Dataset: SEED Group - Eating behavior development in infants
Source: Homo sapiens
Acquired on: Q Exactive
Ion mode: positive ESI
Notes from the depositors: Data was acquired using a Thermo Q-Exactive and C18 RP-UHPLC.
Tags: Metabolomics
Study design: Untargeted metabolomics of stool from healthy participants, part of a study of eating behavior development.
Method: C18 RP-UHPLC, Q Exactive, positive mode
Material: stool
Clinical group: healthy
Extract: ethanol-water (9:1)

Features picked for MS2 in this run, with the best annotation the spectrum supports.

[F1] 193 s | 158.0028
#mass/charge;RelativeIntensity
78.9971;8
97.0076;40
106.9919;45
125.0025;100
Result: No confident match or formula.

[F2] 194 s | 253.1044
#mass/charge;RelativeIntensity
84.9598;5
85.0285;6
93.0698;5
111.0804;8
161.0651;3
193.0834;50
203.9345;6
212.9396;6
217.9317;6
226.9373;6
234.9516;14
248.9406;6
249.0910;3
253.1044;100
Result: C11H18NaO5+; most likely C11H18O5 as [M+Na]+. No structure assigned.
Peak formulas, by exact mass: 85.0285 = C4H5O2+ (loss of C7H13NaO3) | 93.0698 = C7H9+ (loss of C4H9NaO5) | 111.0804 = C7H11O+ (loss of C4H7NaO4) | 193.0834 = C9H14NaO3+ (loss of C2H4O2) | 253.1044 = C11H18NaO5+ precursor

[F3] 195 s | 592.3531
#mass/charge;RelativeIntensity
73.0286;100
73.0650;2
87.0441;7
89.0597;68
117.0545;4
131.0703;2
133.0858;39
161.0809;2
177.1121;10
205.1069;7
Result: C25H54NO14+; most likely C25H50O14 as [M+NH4]+. No structure assigned. Likely class: Carboxylic acids and derivatives.
Peak formulas, by exact mass: 73.0286 = C3H5O2+ | 87.0441 = C4H7O2+ | 89.0597 = C4H9O2+ | 177.1121 = C8H17O4+ | 205.1069 = C9H17O5+
Candidates for C25H50O14 [M+NH4]+, with the chance of each: O=COCCOCCOCCOCCOCCOCCOCCOCCOCCOCCOCCOCCO (in silico): 19% | COC(=O)COCCOCCOCCOCCOCCOCCOCCOCCOCCOCCOCCO: 5% | O=C(O)CCOCCOCCOCCOCCOCCOCCOCCOCCOCCOCCOCCO: 4% | none of these: 72%

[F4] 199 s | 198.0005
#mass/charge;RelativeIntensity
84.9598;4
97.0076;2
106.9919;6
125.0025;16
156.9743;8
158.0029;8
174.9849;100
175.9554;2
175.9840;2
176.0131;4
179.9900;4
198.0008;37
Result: No annotation.

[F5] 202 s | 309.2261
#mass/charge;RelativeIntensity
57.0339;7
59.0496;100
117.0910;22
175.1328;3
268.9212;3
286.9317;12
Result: C15H33O6+; most likely C15H32O6 as [M+H]+. No structure assigned. Likely class: Organooxygen compounds.
Peak formulas, by exact mass: 57.0339 = C3H5O+ | 59.0496 = C3H7O+ | 117.0910 = C6H13O2+ (loss of C9H20O4)
Candidates for C15H32O6 [M+H]+, with the chance of each: PPG (5), CC(O)COC(C)COC(C)COC(C)COC(C)CO: 28% | CC(O)COCC(C)OC(C)COCC(C)OC(C)CO: 8% | CC(O)COC(C)COCC(C)OCC(C)OCC(C)O: 4% | OCCCOCCCOCCCOCCCOCCCO: 3% | none of these: 57%

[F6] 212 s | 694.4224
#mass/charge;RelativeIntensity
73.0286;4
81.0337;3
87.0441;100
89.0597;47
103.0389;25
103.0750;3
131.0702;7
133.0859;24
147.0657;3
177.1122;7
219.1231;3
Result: C30H64NO16+; most likely C30H60O16 as [M+NH4]+. No structure assigned. Likely class: Organooxygen compounds.
Peak formulas, by exact mass: 87.0441 = C4H7O2+ | 89.0597 = C4H9O2+ | 103.0389 = C4H7O3+ | 131.0702 = C6H11O3+ | 177.1122 = C8H17O4+
Candidates for C30H60O16 [M+NH4]+, with the chance of each: CC(=O)OCCOCCOCCOCCOCCOCCOCCOCCOCCOCCOCCOCCOCCOCCO (in silico): 18% | none of these: 82%

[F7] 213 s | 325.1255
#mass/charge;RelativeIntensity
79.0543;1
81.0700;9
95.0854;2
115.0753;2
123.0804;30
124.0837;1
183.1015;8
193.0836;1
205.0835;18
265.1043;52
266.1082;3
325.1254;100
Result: C14H22NaO7+; most likely C14H22O7 as [M+Na]+. No structure assigned. Likely class: Carboxylic acids and derivatives.
Peak formulas, by exact mass: 81.0700 = C6H9+ | 123.0804 = C8H11O+ | 183.1015 = C10H15O3+ (loss of C4H7NaO4) | 205.0835 = C10H14NaO3+ (loss of C4H8O4) | 265.1043 = C12H18NaO5+ (loss of C2H4O2) | 325.1254 = C14H22NaO7+ precursor
Candidates for C14H22O7 [M+Na]+, with the chance of each: (5,6-diacetyloxy-3,4-dimethyloxan-2-yl)methyl acetate, CC(=O)OCC1OC(OC(C)=O)C(OC(C)=O)C(C)C1C: 19% | CC(=O)OCC(OC(C)=O)C1CCC(C(C)OC(C)=O)O1: 7% | (3,6-diacetyloxy-4,5-dimethyloxan-2-yl)methyl acetate, CC(=O)OCC1OC(OC(C)=O)C(C)C(C)C1OC(C)=O: 6% | (3,4-diacetyloxy-5,6-dimethyloxan-2-yl)methyl acetate, CC(=O)OCC1OC(C)C(C)C(OC(C)=O)C1OC(C)=O: 5% | (3,5-diacetyloxy-4,6-dimethyloxan-2-yl)methyl acetate, CC(=O)OCC1OC(C)C(OC(C)=O)C(C)C1OC(C)=O: 5% | none of these: 58%

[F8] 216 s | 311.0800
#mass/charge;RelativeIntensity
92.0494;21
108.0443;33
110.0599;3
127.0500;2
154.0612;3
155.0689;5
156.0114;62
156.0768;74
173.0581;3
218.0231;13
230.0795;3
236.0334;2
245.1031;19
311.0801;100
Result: Neutral formula C12H14N4O4S ([M+H]+); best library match Sulfadimethoxine, SMILES COc1cc(NS(=O)(=O)c2ccc(N)cc2)nc(OC)n1. The isomer Sulfadoxine (COc1ncnc(NS(=O)(=O)c2ccc(N)cc2)c1OC) fits about as well. Class: Benzenoids / Benzene and substituted derivatives.
Peak formulas, by exact mass: 92.0494 = C6H6N+ | 108.0443 = C6H6NO+ | 110.0599 = C6H8NO+ | 127.0500 = C5H7N2O2+ (loss of C7H8N2O2S) | 154.0612 = C6H8N3O2+ (loss of C6H7NO2S) | 156.0114 = C6H6NO2S+ (loss of C6H9N3O2) | 156.0768 = C6H10N3O2+ (loss of C6H5NO2S) | 218.0231 = C6H8N3O4S+ (loss of C6H7N) | 245.1031 = C12H13N4O2+ (loss of H2O2S) | 311.0801 = C12H15N4O4S+ precursor

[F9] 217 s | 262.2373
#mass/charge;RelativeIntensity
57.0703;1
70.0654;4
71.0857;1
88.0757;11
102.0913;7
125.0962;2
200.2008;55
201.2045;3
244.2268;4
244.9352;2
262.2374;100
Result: Composition C14H32NO3+; not identified further. Likely class: Organonitrogen compounds.
Peak formulas, by exact mass: 70.0654 = C4H8N+ (loss of C10H24O3) | 88.0757 = C4H10NO+ (loss of C10H22O2) | 102.0913 = C5H12NO+ (loss of C9H20O2) | 200.2008 = C12H26NO+ (loss of C2H6O2) | 244.2268 = C14H30NO2+ (loss of H2O) | 262.2374 = C14H32NO3+ precursor

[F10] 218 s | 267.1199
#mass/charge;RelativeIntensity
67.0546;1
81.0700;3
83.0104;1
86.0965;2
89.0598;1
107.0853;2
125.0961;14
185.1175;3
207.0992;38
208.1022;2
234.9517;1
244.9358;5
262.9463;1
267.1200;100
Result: C12H20NaO5+; most likely C12H20O5 as [M+Na]+. No structure assigned.
Peak formulas, by exact mass: 81.0700 = C6H9+ (loss of C6H11NaO5) | 107.0853 = C8H11+ (loss of C4H9NaO5) | 125.0961 = C8H13O+ (loss of C4H7NaO4) | 185.1175 = C10H17O3+ (loss of C2H3NaO2) | 207.0992 = C10H16NaO3+ (loss of C2H4O2) | 267.1200 = C12H20NaO5+ precursor
Candidates for C12H20O5 [M+Na]+, with the chance of each: [(3R,5R,6S)-5-acetyloxy-2,4,6-trimethyloxan-3-yl] acetate, CC(=O)OC1C(C)OC(C)C(OC(C)=O)C1C: 10% | [(4S,5R)-2-acetyloxy-4,5,6-trimethyloxan-3-yl] acetate, CC(=O)OC1OC(C)C(C)C(C)C1OC(C)=O: 8% | CC(=O)OC1C(C)OC(C)C(C)C1OC(C)=O: 6% | (4-acetyloxy-3,6-dimethyloxan-2-yl)methyl acetate, CC(=O)OCC1OC(C)CC(OC(C)=O)C1C: 5% | CC(=O)OC1OC(C)C(OC(C)=O)C(C)C1C: 5% | none of these: 66%

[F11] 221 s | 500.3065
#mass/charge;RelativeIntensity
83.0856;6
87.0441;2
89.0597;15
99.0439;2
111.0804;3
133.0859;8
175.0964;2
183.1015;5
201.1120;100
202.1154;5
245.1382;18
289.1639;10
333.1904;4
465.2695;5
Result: C22H46NO11+; most likely C22H42O11 as [M+NH4]+. No structure assigned.
Peak formulas, by exact mass: 83.0856 = C6H11+ | 89.0597 = C4H9O2+ | 183.1015 = C10H15O3+ | 201.1120 = C10H17O4+ | 245.1382 = C12H21O5+ | 465.2695 = C22H41O10+ (loss of H2O + NH3)

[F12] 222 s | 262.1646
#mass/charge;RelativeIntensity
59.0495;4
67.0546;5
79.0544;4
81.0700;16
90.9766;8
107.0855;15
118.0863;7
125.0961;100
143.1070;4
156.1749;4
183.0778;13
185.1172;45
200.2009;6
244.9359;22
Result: C12H24NO5+; most likely C12H20O5 as [M+NH4]+. No structure assigned.
Peak formulas, by exact mass: 67.0546 = C5H7+ (loss of C7H17NO5) | 81.0700 = C6H9+ (loss of C6H15NO5) | 107.0855 = C8H11+ (loss of C4H13NO5) | 125.0961 = C8H13O+ (loss of C4H11NO4) | 156.1749 = C10H22N+ (loss of C2H2O5) | 185.1172 = C10H17O3+ (loss of C2H7NO2)
Candidates for C12H20O5 [M+NH4]+, with the chance of each: (4-acetyloxy-3,6-dimethyloxan-2-yl)methyl acetate, CC(=O)OCC1OC(C)CC(OC(C)=O)C1C: 5% | [(3S,4R)-6-acetyloxy-3,4-dimethyloxan-2-yl]methyl acetate, CC(=O)OCC1OC(OC(C)=O)CC(C)C1C: 5% | [(4S,5R)-2-acetyloxy-4,5,6-trimethyloxan-3-yl] acetate, CC(=O)OC1OC(C)C(C)C(C)C1OC(C)=O: 4% | none of these: 86%

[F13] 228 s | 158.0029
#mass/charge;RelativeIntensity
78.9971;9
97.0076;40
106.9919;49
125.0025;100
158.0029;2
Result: No annotation.

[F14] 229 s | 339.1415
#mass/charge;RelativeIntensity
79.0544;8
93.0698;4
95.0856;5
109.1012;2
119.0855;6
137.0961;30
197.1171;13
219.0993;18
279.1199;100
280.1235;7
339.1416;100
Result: C15H24NaO7+; most likely C15H24O7 as [M+Na]+. No structure assigned.
Peak formulas, by exact mass: 79.0544 = C6H7+ | 95.0856 = C7H11+ | 119.0855 = C9H11+ | 137.0961 = C9H13O+ | 197.1171 = C11H17O3+ (loss of C4H7NaO4) | 219.0993 = C11H16NaO3+ (loss of C4H8O4) | 279.1199 = C13H20NaO5+ (loss of C2H4O2) | 339.1416 = C15H24NaO7+ precursor
Candidates for C15H24O7 [M+Na]+, with the chance of each: CC(=O)OCC(OC(C)=O)C1(C)CCC(C(C)OC(C)=O)O1: 9% | CC(=O)OC(C)C1OC(OC(C)=O)C(OC(C)=O)C(C)C1C: 8% | CC(=O)OCC1CC(C)C(OC(C)=O)C(OC(C)=O)C(C)O1: 7% | CCC1OC(COC(C)=O)C(OC(C)=O)C(C)C1OC(C)=O: 4% | none of these: 72%

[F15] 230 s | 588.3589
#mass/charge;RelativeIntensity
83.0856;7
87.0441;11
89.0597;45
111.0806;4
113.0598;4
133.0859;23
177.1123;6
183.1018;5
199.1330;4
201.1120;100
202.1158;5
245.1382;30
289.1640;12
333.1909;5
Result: C26H54NO13+; most likely C26H50O13 as [M+NH4]+. No structure assigned. Likely class: Fatty Acyls.
Peak formulas, by exact mass: 83.0856 = C6H11+ | 87.0441 = C4H7O2+ | 89.0597 = C4H9O2+ | 113.0598 = C6H9O2+ | 177.1123 = C8H17O4+ | 183.1018 = C10H15O3+ | 199.1330 = C11H19O3+ | 201.1120 = C10H17O4+ | 245.1382 = C12H21O5+ | 289.1640 = C14H25O6+
Candidates for C26H50O13 [M+NH4]+, with the chance of each: O=C(CCCCCCC(=O)OCCOCCOCCOCCOCCO)OCCOCCOCCOCCO (in silico): 19% | none of these: 81%

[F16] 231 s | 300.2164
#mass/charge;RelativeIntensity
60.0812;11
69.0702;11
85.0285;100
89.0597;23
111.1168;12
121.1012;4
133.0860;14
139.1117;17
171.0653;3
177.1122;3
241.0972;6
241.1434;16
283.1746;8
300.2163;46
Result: Level 3: CAR 9:1 | C16H29NO4 | [M+H]+.
Peak formulas, by exact mass: 60.0812 = C3H10N+ | 69.0702 = C5H9+ | 85.0285 = C4H5O2+ | 111.1168 = C8H15+ (loss of C8H15NO4) | 139.1117 = C9H15O+ (loss of C7H15NO3) | 241.1434 = C13H21O4+ (loss of C3H9N) | 300.2163 = C16H30NO4+ precursor

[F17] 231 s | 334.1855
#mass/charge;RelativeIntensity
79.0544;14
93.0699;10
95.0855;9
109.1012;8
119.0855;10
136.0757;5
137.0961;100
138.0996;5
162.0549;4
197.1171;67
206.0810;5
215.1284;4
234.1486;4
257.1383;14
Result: C15H28NO7+; most likely C15H24O7 as [M+NH4]+. No structure assigned.
Peak formulas, by exact mass: 79.0544 = C6H7+ | 93.0699 = C7H9+ | 95.0855 = C7H11+ | 109.1012 = C8H13+ | 119.0855 = C9H11+ | 137.0961 = C9H13O+ (loss of C6H15NO6) | 162.0549 = C9H8NO2+ (loss of C6H20O5) | 197.1171 = C11H17O3+ (loss of C4H11NO4) | 215.1284 = C11H19O4+ (loss of C4H9NO3) | 257.1383 = C13H21O5+ (loss of C2H7NO2)

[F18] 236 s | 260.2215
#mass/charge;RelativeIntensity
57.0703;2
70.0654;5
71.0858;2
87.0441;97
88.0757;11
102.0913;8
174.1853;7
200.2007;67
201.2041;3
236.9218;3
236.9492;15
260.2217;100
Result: C14H30NO3+; most likely C14H29NO3 as [M+H]+. No structure assigned.
Peak formulas, by exact mass: 70.0654 = C4H8N+ (loss of C10H22O3) | 87.0441 = C4H7O2+ (loss of C10H23NO) | 88.0757 = C4H10NO+ (loss of C10H20O2) | 102.0913 = C5H12NO+ (loss of C9H18O2) | 174.1853 = C10H24NO+ (loss of C4H6O2) | 200.2007 = C12H26NO+ (loss of C2H4O2) | 260.2217 = C14H30NO3+ precursor
Candidates for C14H29NO3 [M+H]+, with the chance of each: CCCCCCCCN(CCO)CCOC(C)=O (in silico): 15% | none of these: 85%

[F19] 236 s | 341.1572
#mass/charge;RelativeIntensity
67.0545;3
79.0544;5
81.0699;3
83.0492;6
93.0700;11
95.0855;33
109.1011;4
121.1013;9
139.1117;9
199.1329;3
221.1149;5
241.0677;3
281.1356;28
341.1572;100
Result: C15H26NaO7+; most likely C15H26O7 as [M+Na]+. No structure assigned.
Peak formulas, by exact mass: 67.0545 = C5H7+ | 79.0544 = C6H7+ | 81.0699 = C6H9+ | 83.0492 = C5H7O+ | 93.0700 = C7H9+ | 95.0855 = C7H11+ | 109.1011 = C8H13+ | 121.1013 = C9H13+ | 139.1117 = C9H15O+ | 199.1329 = C11H19O3+ (loss of C4H7NaO4) | 221.1149 = C11H18NaO3+ (loss of C4H8O4) | 241.0677 = C9H14NaO6+ (loss of C6H12O) | 281.1356 = C13H22NaO5+ (loss of C2H4O2) | 341.1572 = C15H26NaO7+ precursor

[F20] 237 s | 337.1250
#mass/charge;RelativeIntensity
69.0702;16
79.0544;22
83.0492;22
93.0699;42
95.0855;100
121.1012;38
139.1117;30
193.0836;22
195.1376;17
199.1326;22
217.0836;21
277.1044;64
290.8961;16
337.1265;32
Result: C15H22NaO7+; most likely C15H22O7 as [M+Na]+. No structure assigned.
Peak formulas, by exact mass: 69.0702 = C5H9+ | 79.0544 = C6H7+ | 83.0492 = C5H7O+ | 93.0699 = C7H9+ | 95.0855 = C7H11+ | 121.1012 = C9H13+ | 139.1117 = C9H15O+ (loss of C6H7NaO6) | 193.0836 = C9H14NaO3+ (loss of C6H8O4) | 195.1376 = C12H19O2+ (loss of C3H3NaO5) | 199.1326 = C11H19O3+ (loss of C4H3NaO4) | 217.0836 = C11H14NaO3+ (loss of C4H8O4) | 277.1044 = C13H18NaO5+ (loss of C2H4O2) | 337.1265 = C15H22NaO7+ precursor

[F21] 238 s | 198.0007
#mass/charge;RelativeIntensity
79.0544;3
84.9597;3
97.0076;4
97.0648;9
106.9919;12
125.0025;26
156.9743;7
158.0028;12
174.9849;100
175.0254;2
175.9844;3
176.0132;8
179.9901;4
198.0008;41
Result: Unassigned.

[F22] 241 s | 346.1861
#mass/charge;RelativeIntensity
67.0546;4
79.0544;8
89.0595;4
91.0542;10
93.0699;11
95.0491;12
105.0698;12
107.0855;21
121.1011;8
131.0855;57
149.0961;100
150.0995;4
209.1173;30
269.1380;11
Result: C16H28NO7+; most likely C16H24O7 as [M+NH4]+. No structure assigned. Likely class: Carboxylic acids and derivatives.
Peak formulas, by exact mass: 79.0544 = C6H7+ | 91.0542 = C7H7+ | 93.0699 = C7H9+ | 95.0491 = C6H7O+ | 105.0698 = C8H9+ | 107.0855 = C8H11+ | 121.1011 = C9H13+ | 131.0855 = C10H11+ | 149.0961 = C10H13O+ (loss of C6H15NO6) | 209.1173 = C12H17O3+ (loss of C4H11NO4) | 269.1380 = C14H21O5+ (loss of C2H7NO2)

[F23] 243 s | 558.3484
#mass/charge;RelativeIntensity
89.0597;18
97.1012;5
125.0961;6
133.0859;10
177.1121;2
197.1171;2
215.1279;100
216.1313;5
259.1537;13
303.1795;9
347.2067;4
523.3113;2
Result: C25H52NO12+; most likely C25H48O12 as [M+NH4]+. No structure assigned.
Peak formulas, by exact mass: 89.0597 = C4H9O2+ | 97.1012 = C7H13+ | 125.0961 = C8H13O+ | 215.1279 = C11H19O4+ | 259.1537 = C13H23O5+ | 303.1795 = C15H27O6+
Candidates for C25H48O12 [M+NH4]+, with the chance of each: O=C(O)CCCCCCCC(=O)OCCOCCOCCOCCOCCOCCOCCOCCO (in silico): 13% | O=C(CCCCCCCC(=O)OCCOCCOCCOCCO)OCCOCCOCCOCCO (in silico): 9% | none of these: 78%

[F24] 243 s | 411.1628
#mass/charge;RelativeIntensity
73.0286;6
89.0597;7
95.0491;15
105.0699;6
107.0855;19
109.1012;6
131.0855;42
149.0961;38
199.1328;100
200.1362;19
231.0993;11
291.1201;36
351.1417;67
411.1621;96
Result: C18H28NaO9+; most likely C18H28O9 as [M+Na]+. No structure assigned.
Peak formulas, by exact mass: 73.0286 = C3H5O2+ | 89.0597 = C4H9O2+ | 95.0491 = C6H7O+ | 105.0699 = C8H9+ | 107.0855 = C8H11+ | 109.1012 = C8H13+ | 131.0855 = C10H11+ | 149.0961 = C10H13O+ | 199.1328 = C11H19O3+ | 231.0993 = C12H16NaO3+ (loss of C6H12O6) | 291.1201 = C14H20NaO5+ (loss of C4H8O4) | 351.1417 = C16H24NaO7+ (loss of C2H4O2) | 411.1621 = C18H28NaO9+ precursor
Candidates for C18H28O9 [M+Na]+, with the chance of each: CC(=O)OCC(OC(C)=O)C1(C)CCC(C(C)(COC(C)=O)OC(C)=O)O1: 9% | CC(=O)OCC(C)C(OC(C)=O)C1OC(OC(C)=O)CC(OC(C)=O)C1C: 3% | none of these: 88%

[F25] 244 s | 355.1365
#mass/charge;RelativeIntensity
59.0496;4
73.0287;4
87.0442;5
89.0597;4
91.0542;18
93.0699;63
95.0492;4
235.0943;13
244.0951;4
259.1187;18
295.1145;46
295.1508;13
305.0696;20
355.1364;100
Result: C15H24NaO8+; most likely C15H24O8 as [M+Na]+. No structure assigned.
Peak formulas, by exact mass: 59.0496 = C3H7O+ | 73.0287 = C3H5O2+ | 87.0442 = C4H7O2+ | 89.0597 = C4H9O2+ | 91.0542 = C7H7+ | 93.0699 = C7H9+ | 95.0492 = C6H7O+ | 235.0943 = C11H16NaO4+ (loss of C4H8O4) | 295.1145 = C13H20NaO6+ (loss of C2H4O2) | 355.1364 = C15H24NaO8+ precursor

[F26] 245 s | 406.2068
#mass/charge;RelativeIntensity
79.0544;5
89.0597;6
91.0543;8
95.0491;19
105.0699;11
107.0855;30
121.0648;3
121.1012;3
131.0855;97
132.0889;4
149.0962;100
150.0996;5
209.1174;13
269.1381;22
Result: C18H32NO9+; most likely C18H28O9 as [M+NH4]+. No structure assigned.
Peak formulas, by exact mass: 79.0544 = C6H7+ | 89.0597 = C4H9O2+ | 91.0543 = C7H7+ | 95.0491 = C6H7O+ | 105.0699 = C8H9+ | 107.0855 = C8H11+ | 131.0855 = C10H11+ | 149.0962 = C10H13O+ | 209.1174 = C12H17O3+ (loss of C6H15NO6) | 269.1381 = C14H21O5+ (loss of C4H11NO4)
Candidates for C18H28O9 [M+NH4]+, with the chance of each: CC(=O)OCC(OC(C)=O)C1(C)CCC(C(C)(COC(C)=O)OC(C)=O)O1: 11% | none of these: 89%

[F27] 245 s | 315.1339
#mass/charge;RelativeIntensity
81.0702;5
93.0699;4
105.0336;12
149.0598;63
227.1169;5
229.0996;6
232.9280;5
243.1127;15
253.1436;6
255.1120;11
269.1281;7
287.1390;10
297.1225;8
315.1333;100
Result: C17H19N2O4+; most likely C17H18N2O4 as [M+H]+. No structure assigned.
Peak formulas, by exact mass: 81.0702 = C6H9+ | 93.0699 = C7H9+ | 105.0336 = C7H5O+ | 149.0598 = C9H9O2+ (loss of C8H10N2O2) | 227.1169 = C14H15N2O+ (loss of C3H4O3) | 243.1127 = C14H15N2O2+ (loss of C3H4O2) | 255.1120 = C15H15N2O2+ (loss of C2H4O2) | 269.1281 = C16H17N2O2+ (loss of CH2O2) | 287.1390 = C16H19N2O3+ (loss of CO) | 297.1225 = C17H17N2O3+ (loss of H2O) | 315.1333 = C17H19N2O4+ precursor

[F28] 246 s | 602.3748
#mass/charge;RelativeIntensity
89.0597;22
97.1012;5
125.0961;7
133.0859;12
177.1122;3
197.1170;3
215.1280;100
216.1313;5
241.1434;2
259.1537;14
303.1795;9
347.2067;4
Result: C27H56NO13+; most likely C27H52O13 as [M+NH4]+. No structure assigned.
Peak formulas, by exact mass: 89.0597 = C4H9O2+ | 97.1012 = C7H13+ | 125.0961 = C8H13O+ | 215.1280 = C11H19O4+ | 259.1537 = C13H23O5+ | 303.1795 = C15H27O6+
Candidates for C27H52O13 [M+NH4]+, with the chance of each: O=C(O)CCCCCCCC(=O)OCCOCCOCCOCCOCCOCCOCCOCCOCCO (in silico): 15% | O=C(CCCCCCCC(=O)OCCOCCOCCOCCOCCO)OCCOCCOCCOCCO (in silico): 7% | none of these: 78%

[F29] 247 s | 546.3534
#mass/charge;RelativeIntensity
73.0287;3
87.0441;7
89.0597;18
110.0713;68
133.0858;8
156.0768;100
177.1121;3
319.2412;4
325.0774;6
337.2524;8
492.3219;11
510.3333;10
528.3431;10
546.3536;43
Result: C30H48N3O6+; most likely C30H47N3O6 as [M+H]+. No structure assigned. Likely class: Steroids and steroid derivatives.
Peak formulas, by exact mass: 87.0441 = C4H7O2+ | 110.0713 = C5H8N3+ | 156.0768 = C6H10N3O2+ | 337.2524 = C24H33O+ | 492.3219 = C30H42N3O3+ (loss of 3 H2O) | 510.3333 = C30H44N3O4+ (loss of 2 H2O) | 528.3431 = C30H46N3O5+ (loss of H2O) | 546.3536 = C30H48N3O6+ precursor
Candidates for C30H47N3O6 [M+H]+, with the chance of each: His-CA, CC(CCC(=O)NC(Cc1cnc[nH]1)C(=O)O)C1CCC2C3C(O)CC4CC(O)CCC4(C)C3CC(O)C12C: 14% | His-bMCA, CC(CCC(=O)NC(Cc1cnc[nH]1)C(=O)O)C1CCC2C3C(O)C(O)C4CC(O)CCC4(C)C3CCC12C (in silico): 8% | none of these: 78%

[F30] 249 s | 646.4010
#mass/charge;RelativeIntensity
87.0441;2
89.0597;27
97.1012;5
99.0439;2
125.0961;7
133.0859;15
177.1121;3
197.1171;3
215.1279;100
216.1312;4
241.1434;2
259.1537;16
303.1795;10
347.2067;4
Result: C29H60NO14+; most likely C29H56O14 as [M+NH4]+. No structure assigned.
Peak formulas, by exact mass: 89.0597 = C4H9O2+ | 97.1012 = C7H13+ | 125.0961 = C8H13O+ | 215.1279 = C11H19O4+ | 259.1537 = C13H23O5+ | 303.1795 = C15H27O6+ | 347.2067 = C17H31O7+
Candidates for C29H56O14 [M+NH4]+, with the chance of each: O=C(O)CCCCCCCC(=O)OCCOCCOCCOCCOCCOCCOCCOCCOCCOCCO (in silico): 16% | none of these: 84%
